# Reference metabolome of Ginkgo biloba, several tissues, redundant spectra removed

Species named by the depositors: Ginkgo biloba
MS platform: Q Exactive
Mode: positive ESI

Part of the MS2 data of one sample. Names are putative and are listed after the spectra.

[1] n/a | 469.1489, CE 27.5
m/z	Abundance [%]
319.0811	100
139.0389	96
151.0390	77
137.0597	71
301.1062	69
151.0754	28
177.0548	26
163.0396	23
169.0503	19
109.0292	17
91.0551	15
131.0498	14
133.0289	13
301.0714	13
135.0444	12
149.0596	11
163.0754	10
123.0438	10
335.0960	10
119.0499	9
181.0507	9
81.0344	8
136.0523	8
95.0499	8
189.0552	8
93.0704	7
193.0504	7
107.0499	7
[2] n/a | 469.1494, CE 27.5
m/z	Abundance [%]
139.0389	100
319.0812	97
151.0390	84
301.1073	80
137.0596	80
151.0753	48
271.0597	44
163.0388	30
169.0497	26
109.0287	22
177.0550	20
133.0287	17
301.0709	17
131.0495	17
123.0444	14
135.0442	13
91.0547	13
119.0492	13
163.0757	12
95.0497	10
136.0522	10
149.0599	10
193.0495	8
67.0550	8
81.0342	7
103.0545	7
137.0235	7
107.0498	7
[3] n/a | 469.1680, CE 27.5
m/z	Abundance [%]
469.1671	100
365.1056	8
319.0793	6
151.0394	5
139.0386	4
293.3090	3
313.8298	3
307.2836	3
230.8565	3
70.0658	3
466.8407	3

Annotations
1 (469.1489): Likely formula C25H24O9 ([M+H]+, ion C25H25O9+). (p = 0.98).
Peak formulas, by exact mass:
- 319.0811 C16H15O7+ (loss of C9H10O2)
- 301.0714 C16H13O6+ (loss of C9H12O3)
- 193.0504 C10H9O4+
- 189.0552 C11H9O3+
- 181.0507 C9H9O4+
- 177.0548 C10H9O3+
- 169.0503 C8H9O4+
- 163.0754 C10H11O2+
- 163.0396 C9H7O3+
- 151.0754 C9H11O2+
- 151.0390 C8H7O3+
- 149.0596 C9H9O2+
- 139.0389 C7H7O3+
- 137.0597 C8H9O2+
- 135.0444 C8H7O2+
- 133.0289 C8H5O2+
- 131.0498 C9H7O+
- 123.0438 C7H7O2+
- 119.0499 C8H7O+
- 109.0292 C6H5O2+
- 107.0499 C7H7O+
- 95.0499 C6H7O+
- 93.0704 C7H9+
- 91.0551 C7H7+
- 81.0344 C5H5O+
2 (469.1494): The ion is C25H25O9+. (p = 1.00).
Peak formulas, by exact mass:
- 319.0812 C16H15O7+ (loss of C9H10O2)
- 301.1073 C17H17O5+ (loss of C8H8O4)
- 301.0709 C16H13O6+ (loss of C9H12O3)
- 271.0597 C15H11O5+ (loss of C10H14O4)
- 193.0495 C10H9O4+
- 177.0550 C10H9O3+
- 169.0497 C8H9O4+
- 163.0757 C10H11O2+
- 163.0388 C9H7O3+
- 151.0753 C9H11O2+
- 151.0390 C8H7O3+
- 149.0599 C9H9O2+
- 139.0389 C7H7O3+
- 137.0596 C8H9O2+
- 137.0235 C7H5O3+
- 135.0442 C8H7O2+
- 133.0287 C8H5O2+
- 131.0495 C9H7O+
- 123.0444 C7H7O2+
- 119.0492 C8H7O+
- 109.0287 C6H5O2+
- 107.0498 C7H7O+
- 103.0545 C8H7+
- 95.0497 C6H7O+
- 91.0547 C7H7+
- 81.0342 C5H5O+
- 67.0550 C5H7+
3 (469.1680): No annotation.
